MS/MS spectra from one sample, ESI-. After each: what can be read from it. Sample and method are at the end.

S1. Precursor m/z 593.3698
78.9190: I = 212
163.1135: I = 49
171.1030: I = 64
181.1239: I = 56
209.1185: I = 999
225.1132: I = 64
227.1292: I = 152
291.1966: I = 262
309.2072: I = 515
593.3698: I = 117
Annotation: Ion formula probably C33H53O9-. CE 27.5.
Peak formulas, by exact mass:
  163.1135 C11H15O-
  171.1030 C9H15O3-
  181.1239 C11H17O2-
  209.1185 C12H17O3-
  225.1132 C12H17O4-
  227.1292 C12H19O4-
  291.1966 C18H27O3-
  309.2072 C18H29O4-
  593.3698 C33H53O9- precursor

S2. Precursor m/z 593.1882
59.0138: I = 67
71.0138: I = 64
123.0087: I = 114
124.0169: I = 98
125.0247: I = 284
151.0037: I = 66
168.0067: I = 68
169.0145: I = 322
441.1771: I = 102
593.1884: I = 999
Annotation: Level 3: related to the [M-H]- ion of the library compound, CCCCC(OC1OC(COC(=O)c2cc(O)c(O)c(O)c2)C(OC(=O)c2cc(O)c(O)c(O)c2)C(O)C1O)C(C)CC(=O)O, with -CH2O2 (-46.0055 Da). That gives C28H34O14 ([M-H]-). The formula is firmer than the structure. CE 27.5.
Peak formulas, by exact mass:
  59.0138 C2H3O2-
  124.0169 C6H4O3-•
  125.0247 C6H5O3-
  168.0067 C7H4O5-•
  169.0145 C7H5O5-
  441.1771 C21H29O10- (C7H4O4 lost)
  593.1884 C28H33O14- precursor

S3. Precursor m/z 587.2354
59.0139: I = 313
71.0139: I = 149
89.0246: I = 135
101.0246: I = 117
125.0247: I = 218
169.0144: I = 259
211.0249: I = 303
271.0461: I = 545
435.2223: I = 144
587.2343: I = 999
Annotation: Likely formula C27H40O14 ([M-H]-, ion C27H39O14-). CE 27.5.
Peak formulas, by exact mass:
  59.0139 C2H3O2-
  71.0139 C3H3O2-
  89.0246 C3H5O3-
  101.0246 C4H5O3-
  125.0247 C6H5O3-
  169.0144 C7H5O5-
  211.0249 C9H7O6-
  271.0461 C11H11O8-
  587.2343 C27H39O14- precursor

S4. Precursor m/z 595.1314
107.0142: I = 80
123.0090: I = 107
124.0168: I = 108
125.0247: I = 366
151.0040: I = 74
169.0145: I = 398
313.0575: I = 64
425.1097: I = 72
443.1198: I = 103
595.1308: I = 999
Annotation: Likely formula C26H28O16 ([M-H]-, ion C26H27O16-). CE 27.5.
Peak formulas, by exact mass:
  124.0168 C6H4O3-•
  125.0247 C6H5O3-
  169.0145 C7H5O5-
  313.0575 C13H13O9-
  425.1097 C19H21O11- (C7H6O5 lost)
  443.1198 C19H23O12- (C7H4O4 lost)
  595.1308 C26H27O16- precursor

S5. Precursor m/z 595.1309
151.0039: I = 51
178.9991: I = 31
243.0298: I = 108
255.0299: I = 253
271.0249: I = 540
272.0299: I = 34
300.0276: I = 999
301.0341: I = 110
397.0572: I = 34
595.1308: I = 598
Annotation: Likely formula C26H28O16 ([M-H]-, ion C26H27O16-). Likely class: Flavonoids. CE 27.5.
Peak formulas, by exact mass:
  243.0298 C13H7O5-
  300.0276 C15H8O7-•
  595.1308 C26H27O16- precursor
Structure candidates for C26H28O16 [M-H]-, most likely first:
  Quercetin 3-sambubioside, O=c1c(OC2OC(CO)C(O)C(O)C2OC2OCC(O)C(O)C2O)c(-c2ccc(O)c(O)c2)oc2cc(O)cc(O)c12: 0.20
  O=c1c(OC2OC(CO)C(O)C(O)C2OC2OC(CO)C(O)C2O)c(-c2ccc(O)c(O)c2)oc2cc(O)cc(O)c12: 0.10
  O=c1c(OC2OC(CO)C(O)C2OC2OC(CO)C(O)C(O)C2O)c(-c2ccc(O)c(O)c2)oc2cc(O)cc(O)c12: 0.04
  other: 0.66

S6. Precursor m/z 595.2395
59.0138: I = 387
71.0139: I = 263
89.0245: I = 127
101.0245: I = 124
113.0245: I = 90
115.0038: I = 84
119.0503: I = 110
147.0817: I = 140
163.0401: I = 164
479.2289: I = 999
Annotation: Ion formula C29H39O13-; adduct and structure open. CE 27.5.
Peak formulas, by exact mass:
  59.0138 C2H3O2-
  71.0139 C3H3O2-
  89.0245 C3H5O3-
  101.0245 C4H5O3-
  113.0245 C5H5O3-
  115.0038 C4H3O4-
  119.0503 C8H7O-
  147.0817 C10H11O-
  163.0401 C9H7O3-
  479.2289 C25H35O9- (C4H4O4 lost)

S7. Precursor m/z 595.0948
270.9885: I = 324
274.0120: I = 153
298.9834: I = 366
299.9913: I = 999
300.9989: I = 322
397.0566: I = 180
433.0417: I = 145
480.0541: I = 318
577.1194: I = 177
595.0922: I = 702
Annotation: Likely formula C25H24O17 ([M-H]-, ion C25H23O17-). CE 27.5.
Peak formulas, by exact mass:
  397.0566 C20H13O9- (C5H10O8 lost)
  433.0417 C19H13O12- (C6H10O5 lost)
  480.0541 C20H16O14-•
  595.0922 C25H23O17- precursor

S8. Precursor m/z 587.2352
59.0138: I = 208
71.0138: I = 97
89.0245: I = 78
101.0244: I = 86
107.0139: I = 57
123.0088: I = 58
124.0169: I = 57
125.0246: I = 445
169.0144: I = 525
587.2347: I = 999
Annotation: Likely formula C27H40O14 ([M-H]-, ion C27H39O14-). CE 27.5.
Peak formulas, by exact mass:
  59.0138 C2H3O2-
  71.0138 C3H3O2-
  89.0245 C3H5O3-
  101.0244 C4H5O3-
  124.0169 C6H4O3-•
  125.0246 C6H5O3-
  169.0144 C7H5O5-
  587.2347 C27H39O14- precursor

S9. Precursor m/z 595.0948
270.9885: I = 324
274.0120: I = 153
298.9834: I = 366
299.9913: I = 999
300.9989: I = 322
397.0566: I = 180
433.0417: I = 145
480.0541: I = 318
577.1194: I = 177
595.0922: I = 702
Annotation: Likely formula C25H24O17 ([M-H]-, ion C25H23O17-). CE 27.5.
Peak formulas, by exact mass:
  397.0566 C20H13O9- (C5H10O8 lost)
  433.0417 C19H13O12- (C6H10O5 lost)
  480.0541 C20H16O14-•
  595.0922 C25H23O17- precursor

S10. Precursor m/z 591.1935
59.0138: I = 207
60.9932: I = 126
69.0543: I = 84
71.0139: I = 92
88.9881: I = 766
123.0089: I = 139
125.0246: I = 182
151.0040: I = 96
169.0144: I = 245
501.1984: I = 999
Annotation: Ion formula probably C25H35O16-. CE 27.5.
Peak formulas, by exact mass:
  59.0138 C2H3O2-
  60.9932 CHO3-
  71.0139 C3H3O2-
  88.9881 C2HO4-
  125.0246 C6H5O3-
  169.0144 C7H5O5-
  501.1984 C23H33O12- (C2H2O4 lost)

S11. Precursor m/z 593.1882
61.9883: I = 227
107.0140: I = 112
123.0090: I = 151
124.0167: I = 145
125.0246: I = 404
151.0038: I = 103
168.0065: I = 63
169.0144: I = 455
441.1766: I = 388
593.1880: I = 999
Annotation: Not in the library, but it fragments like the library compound (CCCCC(OC1OC(COC(=O)c2cc(O)c(O)c(O)c2)C(OC(=O)c2cc(O)c(O)c(O)c2)C(O)C1O)C(C)CC(=O)O) offset by -46.0055 = -CH2O2. That gives C28H34O14 ([M-H]-). The formula is firmer than the structure. CE 27.5.
Peak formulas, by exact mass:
  124.0167 C6H4O3-•
  125.0246 C6H5O3-
  168.0065 C7H4O5-•
  169.0144 C7H5O5-
  441.1766 C21H29O10- (C7H4O4 lost)
  593.1880 C28H33O14- precursor

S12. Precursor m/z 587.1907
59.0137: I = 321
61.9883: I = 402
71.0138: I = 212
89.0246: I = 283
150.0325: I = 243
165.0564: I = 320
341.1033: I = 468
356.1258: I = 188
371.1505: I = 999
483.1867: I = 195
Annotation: Ion formula C27H36ClO12-; adduct and structure open. CE 27.5.
Peak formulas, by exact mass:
  59.0137 C2H3O2-
  71.0138 C3H3O2-
  89.0246 C3H5O3-
  150.0325 C8H6O3-•
  165.0564 C9H9O3-
  371.1505 C21H23O6-
  483.1867 C23H31O11- (C4H5ClO lost)

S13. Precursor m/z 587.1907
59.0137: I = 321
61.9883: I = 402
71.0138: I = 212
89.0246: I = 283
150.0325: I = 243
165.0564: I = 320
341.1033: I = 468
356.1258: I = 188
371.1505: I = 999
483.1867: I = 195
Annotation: Ion formula C27H36ClO12-; adduct and structure open. CE 27.5.
Peak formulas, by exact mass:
  59.0137 C2H3O2-
  71.0138 C3H3O2-
  89.0246 C3H5O3-
  150.0325 C8H6O3-•
  165.0564 C9H9O3-
  371.1505 C21H23O6-
  483.1867 C23H31O11- (C4H5ClO lost)

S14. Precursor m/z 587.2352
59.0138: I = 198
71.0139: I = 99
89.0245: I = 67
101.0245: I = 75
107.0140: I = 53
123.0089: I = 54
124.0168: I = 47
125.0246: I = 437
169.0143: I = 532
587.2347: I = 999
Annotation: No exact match. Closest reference: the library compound, CC(C)(O)C=C1C(=O)C(C)(C)C(=O)C(C)(C)C1(O)OC1OC(COC(=O)c2cc(O)c(O)c(O)c2)C(O)C(O)C1O ([M-H]- 583.2032), shifted by +4.0313 (+H4). That gives C27H40O14 ([M-H]-). The link is tentative. CE 27.5.
Peak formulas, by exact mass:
  59.0138 C2H3O2-
  71.0139 C3H3O2-
  101.0245 C4H5O3-
  125.0246 C6H5O3-
  169.0143 C7H5O5-
  587.2347 C27H39O14- precursor

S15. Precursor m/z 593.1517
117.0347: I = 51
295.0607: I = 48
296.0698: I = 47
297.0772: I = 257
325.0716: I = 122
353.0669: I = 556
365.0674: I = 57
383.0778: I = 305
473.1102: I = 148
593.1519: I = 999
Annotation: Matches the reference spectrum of Vicenin 2. Formula C27H30O15, ion [M-H]-, structure O=c1cc(-c2ccc(O)cc2)oc2c(C3OC(CO)C(O)C(O)C3O)c(O)c(C3OC(CO)C(O)C(O)C3O)c(O)c12. Class: Flavonoids. CE 27.5.
Peak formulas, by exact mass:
  117.0347 C8H5O-
  295.0607 C17H11O5-
  297.0772 C17H13O5-
  325.0716 C18H13O6-
  353.0669 C19H13O7-
  365.0674 C20H13O7-
  383.0778 C20H15O8-
  473.1102 C23H21O11- (C4H8O4 lost)
  593.1519 C27H29O15- precursor

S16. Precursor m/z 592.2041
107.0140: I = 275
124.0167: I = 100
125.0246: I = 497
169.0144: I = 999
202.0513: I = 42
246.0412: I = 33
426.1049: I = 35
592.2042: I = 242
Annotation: Ion formula probably C28H34NO13-. CE 27.5.
Peak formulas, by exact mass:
  124.0167 C6H4O3-•
  125.0246 C6H5O3-
  169.0144 C7H5O5-
  202.0513 C11H8NO3-
  592.2042 C28H34NO13- precursor

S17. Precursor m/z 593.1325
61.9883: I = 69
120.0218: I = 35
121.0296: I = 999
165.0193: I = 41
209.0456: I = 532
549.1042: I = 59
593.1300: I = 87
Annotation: Likely formula C30H26O13 ([M-H]-, ion C30H25O13-). CE 27.5.
Peak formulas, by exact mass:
  121.0296 C7H5O2-
  165.0193 C8H5O4-
  209.0456 C10H9O5-
  549.1042 C28H21O12- (C2H4O lost)
  593.1300 C30H25O13- precursor
Structure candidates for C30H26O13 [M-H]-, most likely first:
  O=C(O)c1ccc(C(=O)OCCOC(=O)c2ccc(C(=O)OCCOC(=O)c3ccc(C(=O)OCCO)cc3)cc2)cc1: 0.29
  other: 0.71

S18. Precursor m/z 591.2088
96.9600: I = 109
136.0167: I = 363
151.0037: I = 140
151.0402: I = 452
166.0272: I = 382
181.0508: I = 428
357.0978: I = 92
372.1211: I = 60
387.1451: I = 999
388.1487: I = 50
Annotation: Likely formula C29H36O13 ([M-H]-, ion C29H35O13-). Likely class: Lignan glycosides. CE 27.5.
Peak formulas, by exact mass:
  136.0167 C7H4O3-•
  151.0402 C8H7O3-
  166.0272 C8H6O4-•
  181.0508 C9H9O4-
  357.0978 C19H17O7-
  387.1451 C21H23O7-

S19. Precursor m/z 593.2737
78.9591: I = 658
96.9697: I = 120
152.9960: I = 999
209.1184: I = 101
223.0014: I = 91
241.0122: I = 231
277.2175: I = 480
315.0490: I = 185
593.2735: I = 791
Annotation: LPI 18:3, C27H47O12P, [M-H]-; lysophosphatidylinositol by its class-specific fragments. CE 27.5.
Peak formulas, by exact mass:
  78.9591 O3P-
  96.9697 H2O4P-
  152.9960 C3H6O5P-
  209.1184 C12H17O3-
  223.0014 C6H8O7P-
  241.0122 C6H10O8P-
  277.2175 C18H29O2-
  315.0490 C9H16O10P-
  593.2735 C27H46O12P- precursor

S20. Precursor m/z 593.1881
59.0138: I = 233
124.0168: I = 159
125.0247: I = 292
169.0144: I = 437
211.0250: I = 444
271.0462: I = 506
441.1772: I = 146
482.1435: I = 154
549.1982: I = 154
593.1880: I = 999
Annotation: Likely formula C28H34O14 ([M-H]-, ion C28H33O14-). CE 27.5.
Peak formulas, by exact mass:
  59.0138 C2H3O2-
  124.0168 C6H4O3-•
  125.0247 C6H5O3-
  169.0144 C7H5O5-
  211.0250 C9H7O6-
  271.0462 C11H11O8-
  441.1772 C21H29O10- (C7H4O4 lost)
  482.1435 C22H26O12-•
  549.1982 C27H33O12- (CO2 lost)
  593.1880 C28H33O14- precursor
Structure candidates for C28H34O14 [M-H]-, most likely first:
  CC(C=CC1(O)C(C)=CC(=O)CC1(C)COC1OC(COC(=O)c2cc(O)c(O)c(O)c2)C(O)C(O)C1O)=CC(=O)O (in silico): 0.15
  other: 0.85

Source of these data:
Species named by the depositors: Stachyurus yunnanensis
Instrument: Q Exactive
Dataset: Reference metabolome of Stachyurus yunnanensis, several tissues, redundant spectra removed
